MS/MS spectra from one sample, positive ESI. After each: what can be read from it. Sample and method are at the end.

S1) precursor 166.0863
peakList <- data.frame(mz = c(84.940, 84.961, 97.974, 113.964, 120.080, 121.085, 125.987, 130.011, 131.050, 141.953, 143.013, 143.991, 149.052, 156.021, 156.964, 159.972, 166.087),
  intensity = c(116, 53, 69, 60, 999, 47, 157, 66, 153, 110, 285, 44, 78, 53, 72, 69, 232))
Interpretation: Ion C9H12NO2+, likely [M+H]+ of C9H11NO2; structure open. Retention 0.7 min.
Fragment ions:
- 166.087 = C9H12NO2+ precursor
- 131.050 = C9H7O+ loss of H2O + NH3
- 120.080 = C8H10N+ loss of CH2O2
Ranked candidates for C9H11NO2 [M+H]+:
- 0.33 Phenylalanine, NC(Cc1ccccc1)C(=O)O
- 0.67 something else

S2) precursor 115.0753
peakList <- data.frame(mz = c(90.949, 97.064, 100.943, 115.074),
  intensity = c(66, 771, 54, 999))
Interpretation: Ion C6H11O2+, likely [M+H]+ of C6H10O2; structure open. Retention 1.5 min.
Fragment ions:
- 115.074 = C6H11O2+ precursor
- 97.064 = C6H9O+ loss of H2O
Ranked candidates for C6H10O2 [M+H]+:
- 0.31 Caprolactone, O=C1CCCCCO1
- 0.04 5-Hexanolide, CC1CCCC(=O)O1
- 0.04 Hexane-2,5-dione, CC(=O)CCC(C)=O
- 0.03 Gamma-Caprolactone, CCC1CCC(=O)O1
- 0.58 something else

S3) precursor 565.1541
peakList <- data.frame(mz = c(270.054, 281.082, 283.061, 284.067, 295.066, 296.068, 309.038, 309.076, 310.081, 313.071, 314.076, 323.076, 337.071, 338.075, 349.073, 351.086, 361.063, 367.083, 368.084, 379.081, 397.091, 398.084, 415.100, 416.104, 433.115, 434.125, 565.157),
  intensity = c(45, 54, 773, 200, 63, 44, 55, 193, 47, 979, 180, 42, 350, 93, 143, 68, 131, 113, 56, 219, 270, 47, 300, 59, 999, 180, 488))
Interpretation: Ion C26H29O14+, likely [M+H]+ of C26H28O14; structure open. Retention 2.2 min.
Fragment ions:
- 565.157 = C26H29O14+ precursor
- 433.115 = C21H21O10+
- 415.100 = C21H19O9+
- 397.091 = C21H17O8+
- 367.083 = C20H15O7+
- 361.063 = C10H17O14+
- 351.086 = C20H15O6+
- 349.073 = C13H17O11+
- 337.071 = C19H13O6+
- 323.076 = C15H15O8+
- 313.071 = C17H13O6+
- 309.076 = C18H13O5+
- 309.038 = C17H9O6+
- 295.066 = C10H15O10+
- 283.061 = C16H11O5+
- 281.082 = C17H13O4+
Ranked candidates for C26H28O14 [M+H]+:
- 0.33 O=c1cc(-c2ccc(O)cc2)oc2c(C3OC(CO)C(O)C(O)C3OC3OCC(O)C(O)C3O)c(O)cc(O)c12
- 0.13 Isovitexin 2''-O-arabinoside, O=c1cc(-c2ccc(O)cc2)oc2cc(O)c(C3OC(CO)C(O)C(O)C3OC3OCC(O)C(O)C3O)c(O)c12
- 0.54 something else

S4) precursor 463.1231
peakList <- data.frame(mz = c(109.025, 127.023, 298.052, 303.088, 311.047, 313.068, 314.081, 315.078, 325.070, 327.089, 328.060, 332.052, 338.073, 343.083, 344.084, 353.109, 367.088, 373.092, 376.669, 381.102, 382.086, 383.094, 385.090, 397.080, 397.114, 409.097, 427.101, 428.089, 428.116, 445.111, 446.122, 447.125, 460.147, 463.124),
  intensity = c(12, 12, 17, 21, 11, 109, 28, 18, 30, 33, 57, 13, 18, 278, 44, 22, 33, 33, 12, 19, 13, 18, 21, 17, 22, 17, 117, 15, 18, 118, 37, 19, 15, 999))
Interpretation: The ion is C22H23O11+. Class: Flavonoids. Retention 2.5 min.
Fragment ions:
- 463.124 = C22H23O11+ precursor
- 445.111 = C22H21O10+ loss of H2O
- 427.101 = C22H19O9+ loss of 2 H2O
- 397.114 = C18H21O10+ loss of C4H2O
- 385.090 = C20H17O8+ loss of C2H6O3
- 383.094 = C17H19O10+ loss of C5H4O
- 373.092 = C19H17O8+ loss of C3H6O3
- 343.083 = C18H15O7+
- 325.070 = C18H13O6+
- 313.068 = C17H13O6+
- 127.023 = C2H7O6+

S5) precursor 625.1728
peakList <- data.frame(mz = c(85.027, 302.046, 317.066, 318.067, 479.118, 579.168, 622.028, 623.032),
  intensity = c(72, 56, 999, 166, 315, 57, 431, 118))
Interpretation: The ion is C28H33O16+. Class: Flavonoids. Retention 2.7 min.
Fragment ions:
- 579.168 = C27H31O14+ loss of CH2O2
- 479.118 = C22H23O12+
- 317.066 = C16H13O7+
- 85.027 = C4H5O2+

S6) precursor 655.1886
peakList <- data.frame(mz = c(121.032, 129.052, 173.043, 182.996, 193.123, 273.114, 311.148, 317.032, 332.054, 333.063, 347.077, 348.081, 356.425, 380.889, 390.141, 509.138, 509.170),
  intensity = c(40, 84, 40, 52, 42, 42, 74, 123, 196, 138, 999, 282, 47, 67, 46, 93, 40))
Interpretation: The ion is C29H35O17+. Class: Flavonoids. Retention 2.7 min.
Fragment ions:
- 509.138 = C27H25O10+
- 347.077 = C17H15O8+
- 333.063 = C9H17O13+
- 317.032 = C8H13O13+
- 311.148 = C16H23O6+
- 193.123 = C12H17O2+
- 173.043 = C7H9O5+

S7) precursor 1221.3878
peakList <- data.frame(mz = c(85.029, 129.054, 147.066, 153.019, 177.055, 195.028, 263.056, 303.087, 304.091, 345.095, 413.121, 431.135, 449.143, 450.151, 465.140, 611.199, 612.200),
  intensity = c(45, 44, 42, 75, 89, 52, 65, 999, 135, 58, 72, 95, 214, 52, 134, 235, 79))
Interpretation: The ion is C56H69O30+. Class: Flavonoids. Retention 2.8 min.
Fragment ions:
- 449.143 = C22H25O10+
- 413.121 = C22H21O8+
- 345.095 = C18H17O7+
- 303.087 = C16H15O6+
- 263.056 = C13H11O6+
- 195.028 = C9H7O5+
- 177.055 = C10H9O3+
- 153.019 = C7H5O4+
- 147.066 = C6H11O4+
- 129.054 = C6H9O3+
- 85.029 = C4H5O2+
Ranked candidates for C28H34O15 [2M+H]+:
- 0.30 Hesperidin, COc1ccc(C2CC(=O)c3c(O)cc(OC4OC(COC5OC(C)C(O)C(O)C5O)C(O)C(O)C4O)cc3O2)cc1O
- 0.15 Neohesperidin, COc1ccc(C2CC(=O)c3c(O)cc(OC4OC(CO)C(O)C(O)C4OC4OC(C)C(O)C(O)C4O)cc3O2)cc1O
- 0.04 Clematin, COc1cc(C2CC(=O)c3c(O)cc(OC4OC(COC5OC(C)C(O)C(O)C5O)C(O)C(O)C4O)cc3O2)ccc1O
- 0.51 something else

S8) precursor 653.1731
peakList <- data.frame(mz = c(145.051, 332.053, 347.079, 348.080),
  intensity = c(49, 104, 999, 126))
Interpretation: The ion is C29H33O17+. Retention 2.9 min.
Fragment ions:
- 347.079 = C10H19O13+

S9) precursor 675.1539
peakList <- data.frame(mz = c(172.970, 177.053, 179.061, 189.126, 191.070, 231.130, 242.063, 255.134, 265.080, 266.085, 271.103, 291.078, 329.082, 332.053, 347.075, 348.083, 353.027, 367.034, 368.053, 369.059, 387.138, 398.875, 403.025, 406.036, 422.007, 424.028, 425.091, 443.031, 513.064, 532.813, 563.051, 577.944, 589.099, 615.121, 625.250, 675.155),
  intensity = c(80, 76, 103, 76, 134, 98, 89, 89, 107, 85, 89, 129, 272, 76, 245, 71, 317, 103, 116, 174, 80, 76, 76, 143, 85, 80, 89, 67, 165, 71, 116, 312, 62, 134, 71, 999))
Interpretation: Ion C29H32NaO17+, likely [M+Na]+ of C29H32O17; structure open. Retention 2.9 min.
Fragment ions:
- 675.155 = C29H32NaO17+ precursor
- 513.064 = C22H18NaO13+
- 443.031 = C13H15O17+
- 403.025 = C16H12NaO11+
- 271.103 = C9H19O9+
- 255.134 = C15H20NaO2+
- 191.070 = C11H11O3+
- 189.126 = C13H17O+
Ranked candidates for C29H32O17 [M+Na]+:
- 0.44 COc1cc(-c2oc3c(OC)c(O)cc(O)c3c(=O)c2OC2OC(COC(=O)CC(C)(O)CC(=O)O)C(O)C(O)C2O)ccc1O
- 0.05 COc1c(OC2OC(COC(=O)CC(C)(O)CC(=O)O)C(O)C(O)C2O)c(OC)c2oc(-c3ccc(O)c(O)c3)cc(=O)c2c1O (in silico)
- 0.51 something else

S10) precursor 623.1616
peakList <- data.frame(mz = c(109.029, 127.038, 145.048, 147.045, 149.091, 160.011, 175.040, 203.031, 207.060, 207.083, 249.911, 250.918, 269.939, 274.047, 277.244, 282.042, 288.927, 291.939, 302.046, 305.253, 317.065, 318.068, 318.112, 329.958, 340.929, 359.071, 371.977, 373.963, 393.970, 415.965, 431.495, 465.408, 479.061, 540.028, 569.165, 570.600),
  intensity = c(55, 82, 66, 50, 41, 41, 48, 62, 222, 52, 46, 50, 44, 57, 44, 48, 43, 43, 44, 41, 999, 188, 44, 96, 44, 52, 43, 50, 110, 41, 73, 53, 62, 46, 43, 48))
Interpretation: The ion is C28H31O16+. Retention 3.0 min.
Fragment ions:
- 317.065 = C16H13O7+
- 145.048 = C6H9O4+
- 127.038 = C6H7O3+
- 109.029 = C6H5O2+

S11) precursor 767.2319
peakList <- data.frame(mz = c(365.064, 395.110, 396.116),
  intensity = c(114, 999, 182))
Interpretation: The ion is C40H40NaO14+. Class: Flavonoids. Retention 4.8 min.

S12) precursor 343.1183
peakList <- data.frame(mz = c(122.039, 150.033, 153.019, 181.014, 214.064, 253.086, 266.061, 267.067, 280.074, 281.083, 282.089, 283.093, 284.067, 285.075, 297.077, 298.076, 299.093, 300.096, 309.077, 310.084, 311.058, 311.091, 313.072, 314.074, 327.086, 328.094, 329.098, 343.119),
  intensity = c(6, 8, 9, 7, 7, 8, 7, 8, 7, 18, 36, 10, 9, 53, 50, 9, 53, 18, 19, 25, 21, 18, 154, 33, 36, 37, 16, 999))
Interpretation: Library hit: Scutellarein tetramethyl ether; C19H18O6; [M+H]+; COc1ccc(-c2cc(=O)c3c(OC)c(OC)c(OC)cc3o2)cc1. Compound class: Phenylpropanoids and polyketides / Flavonoids. Retention 5.3 min.
Fragment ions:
- 343.119 = C19H19O6+ precursor
- 327.086 = C18H15O6+ loss of CH4
- 313.072 = C17H13O6+ loss of C2H6
- 311.091 = C18H15O5+ loss of CH4O
- 309.077 = C18H13O5+ loss of CH6O
- 299.093 = C17H15O5+ loss of C2H4O
- 297.077 = C17H13O5+ loss of C2H6O
- 285.075 = C16H13O5+ loss of C3H6O
- 253.086 = C16H13O3+ loss of C3H6O3
- 181.014 = C8H5O5+

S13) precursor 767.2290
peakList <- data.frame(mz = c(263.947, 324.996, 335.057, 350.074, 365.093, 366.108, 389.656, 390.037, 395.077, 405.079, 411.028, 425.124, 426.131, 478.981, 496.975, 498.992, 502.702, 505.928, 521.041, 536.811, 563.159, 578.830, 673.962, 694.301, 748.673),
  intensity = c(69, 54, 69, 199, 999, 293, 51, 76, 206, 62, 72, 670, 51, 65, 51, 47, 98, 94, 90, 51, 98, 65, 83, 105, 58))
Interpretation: The ion is C40H40NaO14+. Retention 5.3 min.
Ranked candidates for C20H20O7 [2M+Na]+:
- 0.17 Tangeritin, COc1ccc(-c2cc(=O)c3c(OC)c(OC)c(OC)c(OC)c3o2)cc1
- 0.83 something else

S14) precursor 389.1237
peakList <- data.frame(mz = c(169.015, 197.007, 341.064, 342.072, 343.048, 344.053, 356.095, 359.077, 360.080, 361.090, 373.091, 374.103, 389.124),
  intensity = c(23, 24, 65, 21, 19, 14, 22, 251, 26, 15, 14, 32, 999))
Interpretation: Neutral formula C20H20O8 ([M+H]+); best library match 5-Demethylnobiletin, SMILES c1(OC)ccc(-c2cc(=O)c3c(O)c(OC)c(OC)c(OC)c3o2)cc1OC. (Phenylpropanoids and polyketides / Flavonoids). Retention 6.0 min.
Fragment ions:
- 389.124 = C20H21O8+ precursor
- 373.091 = C19H17O8+ loss of CH4
- 359.077 = C18H15O8+ loss of C2H6
- 341.064 = C18H13O7+ loss of C2H8O
- 197.007 = C8H5O6+

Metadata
Species: Citrus sinensis
MS platform: maXis 4G
Run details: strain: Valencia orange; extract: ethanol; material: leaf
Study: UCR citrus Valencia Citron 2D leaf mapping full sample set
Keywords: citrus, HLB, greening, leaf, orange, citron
